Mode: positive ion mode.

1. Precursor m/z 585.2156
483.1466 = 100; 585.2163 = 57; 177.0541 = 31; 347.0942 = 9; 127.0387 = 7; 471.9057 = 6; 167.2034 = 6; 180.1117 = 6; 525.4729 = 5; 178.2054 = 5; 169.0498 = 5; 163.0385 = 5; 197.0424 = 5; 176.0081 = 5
Ion C25H38NaO14+, likely [M+Na]+ of C25H38O14; structure open. It comes off at 4.3 min.
Peak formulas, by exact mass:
127.0387 C6H7O3+
163.0385 C9H7O3+
169.0498 C8H9O4+
177.0541 C10H9O3+
197.0424 C7H10NaO5+
347.0942 C12H20NaO10+
483.1466 C20H28NaO12+
585.2163 C25H38NaO14+ precursor

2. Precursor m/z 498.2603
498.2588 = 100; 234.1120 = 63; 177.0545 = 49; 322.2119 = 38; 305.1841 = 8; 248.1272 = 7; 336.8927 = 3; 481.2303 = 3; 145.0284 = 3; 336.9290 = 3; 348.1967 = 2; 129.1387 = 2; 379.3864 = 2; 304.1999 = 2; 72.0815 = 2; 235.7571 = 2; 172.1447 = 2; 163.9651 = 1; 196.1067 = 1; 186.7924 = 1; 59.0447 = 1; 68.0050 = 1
Formula C27H35N3O6, ion [M+H]+. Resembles Di-feruloyl-spermidine (COc1cc(C=CC(=O)NCCCCNCCCNC(=O)C=Cc2ccc(O)c(OC)c2)ccc1O) but not peak for peak; possibly an isomer. (Phenols). It comes off at 4.3 min.
Peak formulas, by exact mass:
145.0284 C9H5O2+
177.0545 C10H9O3+
234.1120 C13H16NO3+
322.2119 C17H28N3O3+
498.2588 C27H36N3O6+ precursor

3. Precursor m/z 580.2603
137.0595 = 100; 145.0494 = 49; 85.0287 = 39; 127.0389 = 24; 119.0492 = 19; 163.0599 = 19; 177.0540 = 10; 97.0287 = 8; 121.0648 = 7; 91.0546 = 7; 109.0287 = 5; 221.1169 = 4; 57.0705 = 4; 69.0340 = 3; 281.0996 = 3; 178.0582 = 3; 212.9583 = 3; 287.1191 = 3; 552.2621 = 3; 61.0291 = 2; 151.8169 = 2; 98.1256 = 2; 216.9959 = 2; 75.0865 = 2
Ion C25H42NO14+, likely [M+NH4]+ of C25H38O14; structure open. It comes off at 4.3 min.
Peak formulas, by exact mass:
85.0287 C4H5O2+
91.0546 C7H7+
97.0287 C5H5O2+
109.0287 C6H5O2+
119.0492 C8H7O+
121.0648 C8H9O+
127.0389 C6H7O3+
137.0595 C8H9O2+
145.0494 C6H9O4+
163.0599 C6H11O5+
177.0540 C10H9O3+
221.1169 C13H17O3+

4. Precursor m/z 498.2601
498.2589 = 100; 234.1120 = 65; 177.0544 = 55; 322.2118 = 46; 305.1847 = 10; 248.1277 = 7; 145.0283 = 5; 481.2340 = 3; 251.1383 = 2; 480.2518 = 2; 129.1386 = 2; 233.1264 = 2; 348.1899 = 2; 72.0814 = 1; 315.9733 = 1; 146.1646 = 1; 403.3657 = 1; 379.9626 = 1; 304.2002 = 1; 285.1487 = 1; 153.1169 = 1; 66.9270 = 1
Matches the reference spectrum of Di-feruloyl-spermidine. Formula C27H35N3O6, ion [M+H]+, structure COc1cc(C=CC(=O)NCCCCNCCCNC(=O)C=Cc2ccc(O)c(OC)c2)ccc1O. Belongs to Benzenoids > Phenols. It comes off at 4.3 min.
Peak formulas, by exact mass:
145.0283 C9H5O2+
146.1646 C7H20N3+
177.0544 C10H9O3+ feruloyl acylium
234.1120 C13H16NO3+ (piece *CCCNC(=O)C=Cc1ccc(O)c(OC)c1)
305.1847 C17H25N2O3+
322.2118 C17H28N3O3+
498.2589 C27H36N3O6+ precursor

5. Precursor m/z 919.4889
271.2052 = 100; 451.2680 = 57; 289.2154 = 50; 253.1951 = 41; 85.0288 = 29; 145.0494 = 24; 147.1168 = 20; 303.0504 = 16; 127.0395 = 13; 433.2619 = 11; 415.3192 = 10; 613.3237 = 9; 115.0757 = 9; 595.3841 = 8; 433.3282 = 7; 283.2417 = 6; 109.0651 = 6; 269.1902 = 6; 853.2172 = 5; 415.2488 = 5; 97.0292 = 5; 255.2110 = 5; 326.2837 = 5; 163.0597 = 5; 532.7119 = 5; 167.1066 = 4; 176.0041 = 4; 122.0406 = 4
Composition C45H75O19+; not identified further. It comes off at 4.4 min.
Ranked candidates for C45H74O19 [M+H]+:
CC(CCC1(O)OC2CC3C4CC=C5CC(OC6OC(CO)C(OC7OC(CO)C(O)C(O)C7O)C(O)C6O)CCC5(C)C4CCC3(C)C2C1C)COC1OC(CO)C(O)C(O)C1O 0.04
Melongoside O, CC(CCC1(O)OC2CC3C4CC=C5CC(OC6OC(CO)C(O)C(OC7OC(CO)C(O)C(O)C7O)C6O)CCC5(C)C4CCC3(C)C2C1C)COC1OC(CO)C(O)C(O)C1O 0.04
CC(CCC1(O)OC2CC3C4CC=C5CC(OC6OC(CO)C(O)C(O)C6OC6OC(CO)C(O)C(O)C6O)CCC5(C)C4CCC3(C)C2C1C)COC1OC(CO)C(O)C(O)C1O 0.03
other 0.89
Peak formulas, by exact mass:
85.0288 C4H5O2+
97.0292 C5H5O2+
109.0651 C7H9O+
115.0757 C6H11O2+
127.0395 C6H7O3+
145.0494 C6H9O4+
147.1168 C11H15+
163.0597 C6H11O5+
167.1066 C10H15O2+
253.1951 C19H25+
255.2110 C19H27+
269.1902 C19H25O+
271.2052 C19H27O+
283.2417 C21H31+
289.2154 C19H29O2+
303.0504 C15H11O7+
415.2488 C25H35O5+
415.3192 C27H43O3+
451.2680 C25H39O7+
595.3841 C33H55O9+
613.3237 C31H49O12+

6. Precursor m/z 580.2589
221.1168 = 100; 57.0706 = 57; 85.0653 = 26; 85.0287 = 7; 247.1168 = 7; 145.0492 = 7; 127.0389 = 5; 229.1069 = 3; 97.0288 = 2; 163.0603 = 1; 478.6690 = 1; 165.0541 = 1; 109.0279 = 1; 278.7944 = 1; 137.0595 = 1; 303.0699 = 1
Ion C25H42NO14+, likely [M+NH4]+ of C25H38O14; structure open. It comes off at 4.4 min.
Peak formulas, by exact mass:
57.0706 C4H9+
85.0287 C4H5O2+
85.0653 C5H9O+
127.0389 C6H7O3+
145.0492 C6H9O4+
221.1168 C13H17O3+
247.1168 C11H19O6+

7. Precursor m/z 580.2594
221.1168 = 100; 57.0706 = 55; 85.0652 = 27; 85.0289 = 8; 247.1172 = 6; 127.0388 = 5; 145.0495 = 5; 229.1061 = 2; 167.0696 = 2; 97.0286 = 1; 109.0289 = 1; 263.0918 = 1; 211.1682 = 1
Ion C25H42NO14+, likely [M+NH4]+ of C25H38O14; structure open. It comes off at 4.4 min.
Peak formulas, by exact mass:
57.0706 C4H9+
85.0289 C4H5O2+
85.0652 C5H9O+
127.0388 C6H7O3+
145.0495 C6H9O4+
221.1168 C13H17O3+
247.1172 C11H19O6+

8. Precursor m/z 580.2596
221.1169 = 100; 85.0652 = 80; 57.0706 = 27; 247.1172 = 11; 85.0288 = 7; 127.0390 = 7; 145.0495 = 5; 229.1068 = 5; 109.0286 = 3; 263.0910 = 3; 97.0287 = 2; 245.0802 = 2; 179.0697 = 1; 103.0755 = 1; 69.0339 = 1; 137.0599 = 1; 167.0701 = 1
Ion C25H42NO14+, likely [M+NH4]+ of C25H38O14; structure open. It comes off at 4.4 min.
Peak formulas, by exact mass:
57.0706 C4H9+
85.0288 C4H5O2+
85.0652 C5H9O+
127.0390 C6H7O3+
145.0495 C6H9O4+
221.1169 C13H17O3+
229.1068 C11H17O5+
247.1172 C11H19O6+

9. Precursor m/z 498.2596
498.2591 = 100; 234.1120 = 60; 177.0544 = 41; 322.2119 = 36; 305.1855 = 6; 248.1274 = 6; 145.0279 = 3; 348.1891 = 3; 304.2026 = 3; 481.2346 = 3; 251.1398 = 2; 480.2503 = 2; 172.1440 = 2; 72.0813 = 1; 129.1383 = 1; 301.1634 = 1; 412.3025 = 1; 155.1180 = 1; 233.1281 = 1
Putatively Di-feruloyl-spermidine (C27H35N3O6, [M+H]+): COc1cc(C=CC(=O)NCCCCNCCCNC(=O)C=Cc2ccc(O)c(OC)c2)ccc1O No standard was run, so an isomer is possible. Belongs to Benzenoids > Phenols. It comes off at 4.4 min.
Peak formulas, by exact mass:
145.0279 C9H5O2+
177.0544 C10H9O3+ feruloyl acylium
234.1120 C13H16NO3+ (piece *CCCNC(=O)C=Cc1ccc(O)c(OC)c1)
305.1855 C17H25N2O3+
322.2119 C17H28N3O3+
498.2591 C27H36N3O6+ precursor

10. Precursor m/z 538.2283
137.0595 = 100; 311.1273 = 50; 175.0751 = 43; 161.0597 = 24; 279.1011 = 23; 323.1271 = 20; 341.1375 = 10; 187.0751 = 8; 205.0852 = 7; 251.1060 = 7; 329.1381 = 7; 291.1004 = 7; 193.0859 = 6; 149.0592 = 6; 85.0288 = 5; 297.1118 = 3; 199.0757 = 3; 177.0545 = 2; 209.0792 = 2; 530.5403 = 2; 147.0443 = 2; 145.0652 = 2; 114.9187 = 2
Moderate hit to Dehydrodiconiferyl alcohol 4-O-beta-D-glucopyranoside, COc1cc(C2Oc3c(OC)cc(C=CCO)cc3C2CO)ccc1OC1OC(CO)C(O)C(O)C1O; C26H32O11 as [M+NH4]+. The formula is firmer than the structure. (Phenylpropanoids and polyketides > 2-arylbenzofuran flavonoids). It comes off at 4.4 min.
Peak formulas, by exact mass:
85.0288 C4H5O2+
137.0595 C8H9O2+
147.0443 C9H7O2+
149.0592 C9H9O2+
161.0597 C10H9O2+
175.0751 C11H11O2+
187.0751 C12H11O2+
193.0859 C11H13O3+
199.0757 C13H11O2+
205.0852 C12H13O3+
251.1060 C17H15O2+
279.1011 C18H15O3+
291.1004 C19H15O3+
311.1273 C19H19O4+
329.1381 C19H21O5+
341.1375 C20H21O5+

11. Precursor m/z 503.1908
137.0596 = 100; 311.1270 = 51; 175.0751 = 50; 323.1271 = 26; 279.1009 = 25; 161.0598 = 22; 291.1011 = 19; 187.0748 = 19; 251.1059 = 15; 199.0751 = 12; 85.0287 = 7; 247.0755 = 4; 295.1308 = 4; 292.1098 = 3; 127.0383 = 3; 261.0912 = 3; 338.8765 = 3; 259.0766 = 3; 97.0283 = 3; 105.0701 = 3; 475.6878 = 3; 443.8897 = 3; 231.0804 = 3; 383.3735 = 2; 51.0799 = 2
Composition C26H31O10+; not identified further. It comes off at 4.4 min.
Peak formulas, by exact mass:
85.0287 C4H5O2+
137.0596 C8H9O2+
161.0598 C10H9O2+
175.0751 C11H11O2+
187.0748 C12H11O2+
199.0751 C13H11O2+
251.1059 C17H15O2+
279.1009 C18H15O3+
291.1011 C19H15O3+
311.1270 C19H19O4+
323.1271 C20H19O4+

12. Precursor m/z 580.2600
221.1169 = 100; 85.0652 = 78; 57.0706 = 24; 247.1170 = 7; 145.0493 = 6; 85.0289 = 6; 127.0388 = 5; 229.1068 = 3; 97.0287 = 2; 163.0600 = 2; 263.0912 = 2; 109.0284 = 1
Ion C25H42NO14+, likely [M+NH4]+ of C25H38O14; structure open. It comes off at 4.4 min.
Peak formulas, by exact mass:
57.0706 C4H9+
85.0289 C4H5O2+
85.0652 C5H9O+
127.0388 C6H7O3+
145.0493 C6H9O4+
221.1169 C13H17O3+
247.1170 C11H19O6+

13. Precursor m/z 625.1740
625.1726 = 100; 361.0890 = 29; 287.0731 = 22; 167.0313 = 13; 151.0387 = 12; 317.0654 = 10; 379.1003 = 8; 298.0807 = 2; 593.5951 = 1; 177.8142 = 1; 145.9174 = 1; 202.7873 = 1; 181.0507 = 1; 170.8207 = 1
Ion C26H34NaO16+, likely [M+Na]+ of C26H34O16; structure open. Likely class: Cinnamic acids and derivatives. It comes off at 4.4 min.
Ranked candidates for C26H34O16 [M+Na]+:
COc1cc(C=CC(=O)OC2C(O)C(CO)OC2(CO)OC2OC(COC(C)=O)C(OC(C)=O)C(O)C2O)ccc1O (in silico) 0.06
COc1cc(C=CC(=O)OC2C(O)C(CO)OC2(CO)OC2OC(COC(C)=O)C(O)C(OC(C)=O)C2O)ccc1O (in silico) 0.05
COc1cc(C=CC(=O)OC2C(O)C(CO)OC2(CO)OC2OC(COC(C)=O)C(O)C(O)C2OC(C)=O)ccc1O (in silico) 0.05
other 0.84
Peak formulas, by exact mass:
151.0387 C8H7O3+
167.0313 C6H8NaO4+
287.0731 C10H16NaO8+
317.0654 C16H13O7+
361.0890 C16H18NaO8+
379.1003 C16H20NaO9+
625.1726 C26H34NaO16+ precursor

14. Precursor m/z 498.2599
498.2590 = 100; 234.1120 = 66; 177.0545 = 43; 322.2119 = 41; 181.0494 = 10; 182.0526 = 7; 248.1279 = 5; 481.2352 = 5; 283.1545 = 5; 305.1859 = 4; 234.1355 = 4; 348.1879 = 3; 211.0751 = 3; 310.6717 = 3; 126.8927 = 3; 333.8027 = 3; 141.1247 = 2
[M+H]+ of C27H35N3O6: Di-feruloyl-spermidine, COc1cc(C=CC(=O)NCCCCNCCCNC(=O)C=Cc2ccc(O)c(OC)c2)ccc1O, or an isomer much like it. Likely class: Phenols. It comes off at 4.4 min.
Ranked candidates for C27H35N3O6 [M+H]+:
Di-feruloyl-spermidine, COc1cc(C=CC(=O)NCCCCNCCCNC(=O)C=Cc2ccc(O)c(OC)c2)ccc1O 0.41
COc1cc(C=CC(=O)NCCCN(CCCCN)C(=O)C=Cc2ccc(O)c(OC)c2)ccc1O 0.14
COc1cc(C=CC(=O)NCCCCN(CCCN)C(=O)C=Cc2ccc(O)c(OC)c2)ccc1O 0.10
other 0.35
Peak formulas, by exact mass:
177.0545 C10H9O3+
181.0494 C9H9O4+
211.0751 C14H11O2+
234.1120 C13H16NO3+
248.1279 C14H18NO3+
283.1545 C15H23O5+
305.1859 C17H25N2O3+
322.2119 C17H28N3O3+
481.2352 C27H33N2O6+ (NH3 lost)
498.2590 C27H36N3O6+ precursor

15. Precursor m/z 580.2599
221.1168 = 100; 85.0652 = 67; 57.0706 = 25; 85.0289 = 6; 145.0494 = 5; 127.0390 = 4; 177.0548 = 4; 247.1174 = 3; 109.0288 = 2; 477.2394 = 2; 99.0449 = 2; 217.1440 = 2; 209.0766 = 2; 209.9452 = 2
Ion C25H42NO14+, likely [M+NH4]+ of C25H38O14; structure open. It comes off at 4.5 min.
Peak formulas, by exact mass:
57.0706 C4H9+
85.0289 C4H5O2+
85.0652 C5H9O+
127.0390 C6H7O3+
145.0494 C6H9O4+
221.1168 C13H17O3+

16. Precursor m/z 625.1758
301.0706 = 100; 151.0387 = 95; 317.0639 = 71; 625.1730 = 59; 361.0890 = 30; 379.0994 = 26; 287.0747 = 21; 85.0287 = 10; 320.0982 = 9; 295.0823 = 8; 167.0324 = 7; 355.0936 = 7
Composition C28H33O16+; not identified further. It comes off at 4.5 min.
Peak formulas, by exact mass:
85.0287 C4H5O2+
151.0387 C8H7O3+
295.0823 C14H15O7+
301.0706 C16H13O6+
625.1730 C28H33O16+ precursor

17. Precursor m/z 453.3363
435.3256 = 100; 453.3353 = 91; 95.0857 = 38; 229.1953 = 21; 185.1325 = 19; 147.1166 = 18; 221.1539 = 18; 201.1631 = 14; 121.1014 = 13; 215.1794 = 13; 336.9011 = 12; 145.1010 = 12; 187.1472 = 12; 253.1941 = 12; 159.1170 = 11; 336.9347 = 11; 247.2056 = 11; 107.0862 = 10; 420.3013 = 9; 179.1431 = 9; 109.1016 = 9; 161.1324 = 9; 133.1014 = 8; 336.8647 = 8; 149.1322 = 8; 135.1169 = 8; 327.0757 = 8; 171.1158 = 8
Composition C30H45O3+; not identified further. It comes off at 4.5 min.
Peak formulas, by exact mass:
95.0857 C7H11+
107.0862 C8H11+
109.1016 C8H13+
121.1014 C9H13+
133.1014 C10H13+
135.1169 C10H15+
145.1010 C11H13+
147.1166 C11H15+
149.1322 C11H17+
159.1170 C12H15+
161.1324 C12H17+
179.1431 C12H19O+
185.1325 C14H17+
201.1631 C15H21+
215.1794 C16H23+
221.1539 C14H21O2+
229.1953 C17H25+
247.2056 C17H27O+
253.1941 C19H25+
435.3256 C30H43O2+ (H2O lost)
453.3353 C30H45O3+ precursor

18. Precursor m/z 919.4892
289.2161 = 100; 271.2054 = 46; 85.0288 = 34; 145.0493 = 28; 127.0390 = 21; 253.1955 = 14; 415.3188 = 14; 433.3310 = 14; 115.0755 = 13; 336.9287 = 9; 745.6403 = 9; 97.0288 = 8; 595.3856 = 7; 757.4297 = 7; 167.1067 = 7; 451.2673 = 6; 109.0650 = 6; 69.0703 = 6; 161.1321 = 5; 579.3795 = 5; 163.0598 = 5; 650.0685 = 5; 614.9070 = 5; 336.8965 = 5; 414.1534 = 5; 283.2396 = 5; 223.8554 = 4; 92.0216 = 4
Composition C45H75O19+; not identified further. Likely class: Steroids and steroid derivatives. It comes off at 4.5 min.
Ranked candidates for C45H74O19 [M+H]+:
CC(CCC1(O)OC2CC3C4CC=C5CC(OC6OC(CO)C(OC7OC(CO)C(O)C(O)C7O)C(O)C6O)CCC5(C)C4CCC3(C)C2C1C)COC1OC(CO)C(O)C(O)C1O 0.04
Melongoside O, CC(CCC1(O)OC2CC3C4CC=C5CC(OC6OC(CO)C(O)C(OC7OC(CO)C(O)C(O)C7O)C6O)CCC5(C)C4CCC3(C)C2C1C)COC1OC(CO)C(O)C(O)C1O 0.04
CC(CCC1(O)OC2CC3C4CC=C5CC(OC6OC(CO)C(O)C(O)C6OC6OC(CO)C(O)C(O)C6O)CCC5(C)C4CCC3(C)C2C1C)COC1OC(CO)C(O)C(O)C1O 0.03
other 0.89
Peak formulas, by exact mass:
69.0703 C5H9+
85.0288 C4H5O2+
97.0288 C5H5O2+
109.0650 C7H9O+
115.0755 C6H11O2+
127.0390 C6H7O3+
145.0493 C6H9O4+
161.1321 C12H17+
163.0598 C6H11O5+
167.1067 C10H15O2+
253.1955 C19H25+
271.2054 C19H27O+
289.2161 C19H29O2+
415.3188 C27H43O3+
433.3310 C27H45O4+
451.2673 C25H39O7+
595.3856 C33H55O9+

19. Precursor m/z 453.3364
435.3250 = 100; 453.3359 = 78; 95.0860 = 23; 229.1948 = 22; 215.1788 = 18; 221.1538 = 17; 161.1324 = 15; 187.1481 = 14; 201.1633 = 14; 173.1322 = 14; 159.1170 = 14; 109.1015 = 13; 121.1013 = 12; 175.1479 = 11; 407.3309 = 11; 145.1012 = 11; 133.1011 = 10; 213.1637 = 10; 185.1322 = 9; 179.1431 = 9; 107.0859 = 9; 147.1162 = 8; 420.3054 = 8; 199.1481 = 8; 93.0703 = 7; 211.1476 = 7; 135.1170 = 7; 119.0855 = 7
Composition C30H45O3+; not identified further. It comes off at 4.5 min.
Peak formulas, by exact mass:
93.0703 C7H9+
95.0860 C7H11+
107.0859 C8H11+
109.1015 C8H13+
119.0855 C9H11+
121.1013 C9H13+
133.1011 C10H13+
135.1170 C10H15+
145.1012 C11H13+
147.1162 C11H15+
159.1170 C12H15+
161.1324 C12H17+
173.1322 C13H17+
175.1479 C13H19+
179.1431 C12H19O+
185.1322 C14H17+
187.1481 C14H19+
199.1481 C15H19+
201.1633 C15H21+
211.1476 C16H19+
213.1637 C16H21+
215.1788 C16H23+
221.1538 C14H21O2+
229.1948 C17H25+
407.3309 C29H43O+ (CH2O2 lost)
435.3250 C30H43O2+ (H2O lost)
453.3359 C30H45O3+ precursor

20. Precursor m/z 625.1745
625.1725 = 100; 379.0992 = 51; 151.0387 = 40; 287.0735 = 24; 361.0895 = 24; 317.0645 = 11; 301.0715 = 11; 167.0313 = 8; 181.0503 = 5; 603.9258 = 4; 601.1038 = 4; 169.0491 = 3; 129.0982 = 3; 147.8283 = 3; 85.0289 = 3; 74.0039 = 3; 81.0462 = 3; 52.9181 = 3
Ion C26H34NaO16+, likely [M+Na]+ of C26H34O16; structure open. Likely class: Cinnamic acids and derivatives. It comes off at 4.5 min.
Ranked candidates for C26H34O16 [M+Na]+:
COc1cc(C=CC(=O)OC2C(O)C(CO)OC2(CO)OC2OC(COC(C)=O)C(OC(C)=O)C(O)C2O)ccc1O (in silico) 0.06
COc1cc(C=CC(=O)OC2C(O)C(CO)OC2(CO)OC2OC(COC(C)=O)C(O)C(OC(C)=O)C2O)ccc1O (in silico) 0.05
COc1cc(C=CC(=O)OC2C(O)C(CO)OC2(CO)OC2OC(COC(C)=O)C(O)C(O)C2OC(C)=O)ccc1O (in silico) 0.05
other 0.84
Peak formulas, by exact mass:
85.0289 C4H5O2+
151.0387 C8H7O3+
167.0313 C6H8NaO4+
169.0491 C8H9O4+
181.0503 C9H9O4+
287.0735 C10H16NaO8+
301.0715 C16H13O6+
361.0895 C16H18NaO8+
379.0992 C16H20NaO9+
625.1725 C26H34NaO16+ precursor

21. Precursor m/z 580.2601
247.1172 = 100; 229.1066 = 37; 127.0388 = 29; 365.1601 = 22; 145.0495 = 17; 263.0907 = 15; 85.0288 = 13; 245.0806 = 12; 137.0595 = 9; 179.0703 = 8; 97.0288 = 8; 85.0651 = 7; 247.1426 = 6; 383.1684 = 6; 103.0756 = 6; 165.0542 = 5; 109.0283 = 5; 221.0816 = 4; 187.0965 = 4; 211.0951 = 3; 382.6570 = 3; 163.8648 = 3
Ion C25H42NO14+, likely [M+NH4]+ of C25H38O14; structure open. It comes off at 4.5 min.
Peak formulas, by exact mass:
85.0288 C4H5O2+
85.0651 C5H9O+
97.0288 C5H5O2+
103.0756 C5H11O2+
109.0283 C6H5O2+
127.0388 C6H7O3+
137.0595 C8H9O2+
145.0495 C6H9O4+
165.0542 C9H9O3+
179.0703 C10H11O3+
187.0965 C9H15O4+
221.0816 C12H13O4+
229.1066 C11H17O5+
245.0806 C14H13O4+
247.1172 C11H19O6+
263.0907 C14H15O5+
383.1684 C19H27O8+

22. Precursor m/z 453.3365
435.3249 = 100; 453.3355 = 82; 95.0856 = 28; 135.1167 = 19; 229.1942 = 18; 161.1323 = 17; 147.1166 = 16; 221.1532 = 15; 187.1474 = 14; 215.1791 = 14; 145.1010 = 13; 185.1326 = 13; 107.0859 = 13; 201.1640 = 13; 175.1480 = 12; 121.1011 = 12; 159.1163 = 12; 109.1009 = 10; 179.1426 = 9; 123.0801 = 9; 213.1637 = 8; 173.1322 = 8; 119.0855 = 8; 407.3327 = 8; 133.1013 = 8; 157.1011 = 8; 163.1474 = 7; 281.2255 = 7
Composition C30H45O3+; not identified further. It comes off at 4.5 min.
Peak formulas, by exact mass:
95.0856 C7H11+
107.0859 C8H11+
109.1009 C8H13+
119.0855 C9H11+
121.1011 C9H13+
123.0801 C8H11O+
133.1013 C10H13+
135.1167 C10H15+
145.1010 C11H13+
147.1166 C11H15+
157.1011 C12H13+
159.1163 C12H15+
161.1323 C12H17+
163.1474 C12H19+
173.1322 C13H17+
175.1480 C13H19+
179.1426 C12H19O+
185.1326 C14H17+
187.1474 C14H19+
201.1640 C15H21+
213.1637 C16H21+
215.1791 C16H23+
221.1532 C14H21O2+
229.1942 C17H25+
281.2255 C21H29+
407.3327 C29H43O+ (CH2O2 lost)
435.3249 C30H43O2+ (H2O lost)
453.3355 C30H45O3+ precursor

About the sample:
Organism: Hechtia texensis
Mass spectrometer: Orbitrap Fusion
Study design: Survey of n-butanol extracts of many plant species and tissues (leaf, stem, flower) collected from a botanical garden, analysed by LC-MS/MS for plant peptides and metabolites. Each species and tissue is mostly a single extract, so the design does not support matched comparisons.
Material: stem
Setting: botanical garden, adult live plants
Study: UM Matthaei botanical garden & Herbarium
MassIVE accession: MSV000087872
